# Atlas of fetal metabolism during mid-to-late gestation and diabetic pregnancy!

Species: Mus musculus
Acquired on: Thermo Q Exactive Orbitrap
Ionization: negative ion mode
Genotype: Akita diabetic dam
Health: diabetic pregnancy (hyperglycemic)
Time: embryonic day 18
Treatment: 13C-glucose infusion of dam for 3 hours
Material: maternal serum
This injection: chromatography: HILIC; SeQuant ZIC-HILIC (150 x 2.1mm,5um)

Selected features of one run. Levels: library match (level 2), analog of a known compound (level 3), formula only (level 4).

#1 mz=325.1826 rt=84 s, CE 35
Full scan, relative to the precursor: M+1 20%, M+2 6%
- 183.010 = 8 = C8H7O3S-
- 197.026 = 1 = C9H9O3S-
- 216.009 = 1
- 325.183 = 100 = precursor
What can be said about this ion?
Ion C18H29O3S-, likely [M-H]- of C18H30O3S; structure open. Class: Benzene and substituted derivatives. (p = 0.98).
Chance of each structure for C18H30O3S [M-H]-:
  4-dodecan-3-ylbenzenesulfonic acid, CCCCCCCCCC(CC)c1ccc(S(=O)(=O)O)cc1 (0.17)
  4-dodecan-6-ylbenzenesulfonic acid, CCCCCCC(CCCCC)c1ccc(S(=O)(=O)O)cc1 (0.12)
  4-dodecan-2-ylbenzenesulfonic acid, CCCCCCCCCCC(C)c1ccc(S(=O)(=O)O)cc1 (0.06)
  Dodecylbenzenesulfonic acid, CCCCCCCCCCCCc1ccc(S(=O)(=O)O)cc1 (0.05)
  none of these (0.60)

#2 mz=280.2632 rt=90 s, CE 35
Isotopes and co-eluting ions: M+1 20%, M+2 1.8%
- 58.028 = 89 = C2H4NO-
- 106.117 = 2
- 263.237 = 4 = C18H31O- (NH3 lost)
- 280.263 = 100 = precursor
Which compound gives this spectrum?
Tentative composition C18H34NO-. (p = 0.72)

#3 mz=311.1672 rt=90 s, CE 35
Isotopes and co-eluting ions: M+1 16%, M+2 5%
- 183.010 = 9 = C8H7O3S-
- 184.018 = 1
- 197.027 = 1 = C9H9O3S-
- 205.158 = 1 = C14H21O-
- 216.008 = 1
- 311.167 = 100 = precursor
What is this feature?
Ion C17H27O3S-, likely [M-H]- of C17H28O3S; structure open. Class: Benzene and substituted derivatives. (p = 0.98).
Chance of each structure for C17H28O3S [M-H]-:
  4-undecan-3-ylbenzenesulfonic acid, CCCCCCCCC(CC)c1ccc(S(=O)(=O)O)cc1 (0.13)
  4-undecan-6-ylbenzenesulfonic acid, CCCCCC(CCCCC)c1ccc(S(=O)(=O)O)cc1 (0.11)
  C11-LAS, CCCCCCC(CCCC)c1ccc(S(=O)(=O)O)cc1 (0.07)
  4-undecan-2-ylbenzenesulfonic acid, CCCCCCCCCC(C)c1ccc(S(=O)(=O)O)cc1 (0.07)
  none of these (0.62)

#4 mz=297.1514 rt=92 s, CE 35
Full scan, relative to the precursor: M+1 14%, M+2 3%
- 58.028 = 1
- 183.010 = 10 = C8H7O3S-
- 184.019 = 1
- 197.026 = 1 = C9H9O3S-
- 216.008 = 1
- 297.151 = 100 = precursor
Annotation?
Ion C16H25O3S-, likely [M-H]- of C16H26O3S; structure open. Class: Benzene and substituted derivatives. (p = 0.99).
Chance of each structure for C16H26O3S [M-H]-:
  4-decan-3-ylbenzenesulfonic acid, CCCCCCCC(CC)c1ccc(S(=O)(=O)O)cc1 (0.19)
  4-decan-2-ylbenzenesulfonic acid, CCCCCCCCC(C)c1ccc(S(=O)(=O)O)cc1 (0.07)
  4-decylbenzenesulfonic acid, CCCCCCCCCCc1ccc(S(=O)(=O)O)cc1 (0.05)
  4-decan-5-ylbenzenesulfonic acid, CCCCCC(CCCC)c1ccc(S(=O)(=O)O)cc1 (0.04)
  C10-LAS, CCCCCCC(CCC)c1ccc(S(=O)(=O)O)cc1 (0.04)
  none of these (0.61)

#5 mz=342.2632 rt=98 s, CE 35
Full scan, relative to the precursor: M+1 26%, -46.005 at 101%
- 58.028 = 4 = C2H4NO-
- 60.992 = 100 = CHO3-
- 280.263 = 21 = C18H34NO- (CH2O3 lost)
Identity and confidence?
Composition C19H36NO4-; not identified further. This ion alone may not settle the call. (p = 0.92)

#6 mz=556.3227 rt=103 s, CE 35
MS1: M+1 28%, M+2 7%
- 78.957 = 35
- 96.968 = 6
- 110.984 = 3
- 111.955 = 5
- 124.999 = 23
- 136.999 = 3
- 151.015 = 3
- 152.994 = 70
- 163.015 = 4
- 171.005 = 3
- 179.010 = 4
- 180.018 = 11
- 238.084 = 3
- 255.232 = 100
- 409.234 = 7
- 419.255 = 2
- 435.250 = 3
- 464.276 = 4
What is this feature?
Not annotated.

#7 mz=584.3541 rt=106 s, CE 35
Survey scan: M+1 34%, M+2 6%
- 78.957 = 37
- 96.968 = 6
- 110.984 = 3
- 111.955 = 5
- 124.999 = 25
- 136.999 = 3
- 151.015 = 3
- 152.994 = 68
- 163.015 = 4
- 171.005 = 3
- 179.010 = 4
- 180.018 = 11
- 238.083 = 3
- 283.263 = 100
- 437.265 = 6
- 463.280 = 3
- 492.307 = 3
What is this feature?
No confident match or formula.

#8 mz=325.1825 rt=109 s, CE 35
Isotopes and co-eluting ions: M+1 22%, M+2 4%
- 59.012 = 1 = C2H3O2-
- 135.044 = 1 = C8H7O2-
- 183.010 = 8 = C8H7O3S-
- 197.026 = 1 = C9H9O3S-
- 216.008 = 1
- 280.263 = 1
- 281.267 = 1
- 325.183 = 100 = precursor
What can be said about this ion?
Ion C18H29O3S-, likely [M-H]- of C18H30O3S; structure open. Class: Benzene and substituted derivatives. (p = 0.95).
Chance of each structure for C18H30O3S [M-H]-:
  4-dodecan-3-ylbenzenesulfonic acid, CCCCCCCCCC(CC)c1ccc(S(=O)(=O)O)cc1 (0.17)
  4-dodecan-6-ylbenzenesulfonic acid, CCCCCCC(CCCCC)c1ccc(S(=O)(=O)O)cc1 (0.12)
  4-dodecan-2-ylbenzenesulfonic acid, CCCCCCCCCCC(C)c1ccc(S(=O)(=O)O)cc1 (0.06)
  Dodecylbenzenesulfonic acid, CCCCCCCCCCCCc1ccc(S(=O)(=O)O)cc1 (0.05)
  none of these (0.60)

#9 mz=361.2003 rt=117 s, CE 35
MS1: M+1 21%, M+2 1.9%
- 73.028 = 1 = C3H5O2-
- 109.064 = 2 = C7H9O-
- 189.091 = 7 = C12H13O2-
- 241.159 = 1 = C17H21O-
- 271.169 = 4 = C18H23O2- (C3H6O3 lost)
- 297.185 = 2 = C20H25O2- (CH2O2 + H2O lost)
- 299.165 = 1 = C19H23O3- (C2H6O2 lost)
- 315.196 = 5 = C20H27O3- (CH2O2 lost)
- 317.175 = 2 = C19H25O4- (C2H4O lost)
- 343.190 = 1 = C21H27O4- (H2O lost)
- 361.201 = 100 = precursor
Identity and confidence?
Composition C21H29O5-; not identified further. Class: Steroids and steroid derivatives. (p = 0.99)

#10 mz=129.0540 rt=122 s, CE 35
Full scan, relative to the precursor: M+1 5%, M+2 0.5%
- 59.012 = 20 = C2H3O2- (C4H6O lost)
- 85.043 = 2
- 85.064 = 100 = C5H9O- (CO2 lost)
- 86.068 = 2
- 87.044 = 3
- 129.054 = 2 = precursor
Which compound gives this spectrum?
Composition C6H9O3-; not identified further. (p = 0.99)

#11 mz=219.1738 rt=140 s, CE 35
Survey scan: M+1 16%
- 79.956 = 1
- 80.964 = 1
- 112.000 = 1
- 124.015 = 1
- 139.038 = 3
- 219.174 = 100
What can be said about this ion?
Unassigned.

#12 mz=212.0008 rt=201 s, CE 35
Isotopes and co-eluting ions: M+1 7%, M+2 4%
- 79.956 = 100
- 80.964 = 72 = HO3S-
- 92.049 = 5 = C6H6N-
- 132.044 = 28
- 212.001 = 58 = precursor
Annotation?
C8H7NO4S, seen as [M-H]-. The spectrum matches Indoxyl sulfate, O=S(=O)(O)Oc1c[nH]c2ccccc12 (MSI level 2). Isomers are not excluded. Compound class: Organic sulfuric acids and derivatives.

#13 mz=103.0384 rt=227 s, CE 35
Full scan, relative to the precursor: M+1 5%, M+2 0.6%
- 59.012 = 100 = C2H3O2- (C2H4O lost)
- 103.038 = 28
What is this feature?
Composition C4H7O3-; not identified further. (p = 1.00)

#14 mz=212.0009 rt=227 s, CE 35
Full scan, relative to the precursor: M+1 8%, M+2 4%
- 79.956 = 100
- 80.964 = 72 = HO3S-
- 92.049 = 4 = C6H6N-
- 132.044 = 28
- 212.001 = 54 = precursor
What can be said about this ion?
Level 2: Indoxyl sulfate | C8H7NO4S | [M-H]- | O=S(=O)(O)Oc1c[nH]c2ccccc12 A positional isomer or stereoisomer could give the same spectrum. Compound class: Organic sulfuric acids and derivatives.

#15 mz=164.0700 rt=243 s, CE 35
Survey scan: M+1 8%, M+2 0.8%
- 72.007 = 32 = C2H2NO2- (C7H8 lost)
- 103.054 = 3
- 119.049 = 3 = C8H7O- (CH3NO lost)
- 121.028 = 3
- 147.043 = 100 = C9H7O2- (NH3 lost)
- 148.047 = 5
- 164.070 = 50 = precursor
Best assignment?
C9H11NO2, seen as [M-H]-. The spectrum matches Phenylalanine, NC(Cc1ccccc1)C(=O)O (MSI level 2). Class: Organic acids and derivatives > Carboxylic acids and derivatives.

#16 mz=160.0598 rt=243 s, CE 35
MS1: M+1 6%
- 59.012 = 5
- 60.992 = 3
- 70.028 = 17 = C3H4NO- (C3H6O3 lost)
- 71.012 = 5
- 72.044 = 7 = C3H6NO- (C3H4O3 lost)
- 74.023 = 100 = C2H4NO2- (C4H6O2 lost)
- 89.023 = 8
- 98.023 = 26
- 98.059 = 4
- 116.034 = 29 = C4H6NO3- (C2H4O lost)
- 160.060 = 9 = precursor
What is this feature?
C6H11NO4, [M-H]-: C(=O)(O)C(N=C(C)O)C(C)O or an isomer (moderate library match).

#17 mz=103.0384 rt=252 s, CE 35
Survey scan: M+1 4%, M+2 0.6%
- 59.012 = 100 = C2H3O2- (C2H4O lost)
- 73.028 = 17 = C3H5O2- (CH2O lost)
- 103.038 = 27
Best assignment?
Composition C4H7O3-; not identified further. (p = 1.00)

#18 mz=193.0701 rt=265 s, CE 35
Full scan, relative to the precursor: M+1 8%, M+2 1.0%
- 55.017 = 3 = C3H3O-
- 57.033 = 5 = C3H5O-
- 58.005 = 4
- 59.012 = 50 = C2H3O2-
- 71.012 = 51 = C3H3O2-
- 72.991 = 10 = C2HO3-
- 73.028 = 26 = C3H5O2-
- 83.012 = 23
- 85.028 = 39 = C4H5O2-
- 87.007 = 3 = C3H3O3-
- 89.023 = 3 = C3H5O3-
- 95.012 = 4 = C5H3O2- (C2H10O4 lost)
- 99.007 = 12
- 100.993 = 2
- 101.023 = 100
- 111.007 = 2
- 113.023 = 23
- 118.029 = 14
- 129.018 = 3
- 159.028 = 3
- 161.044 = 6 = C6H9O5- (CH4O lost)
- 193.074 = 4 = precursor
What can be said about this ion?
Tentative: Methyl beta-galactoside (C7H14O6, [M-H]-), COC1OC(CO)C(O)C(O)C1O, or a close isomer. A positional isomer or stereoisomer could give the same spectrum. Belongs to Organooxygen compounds.
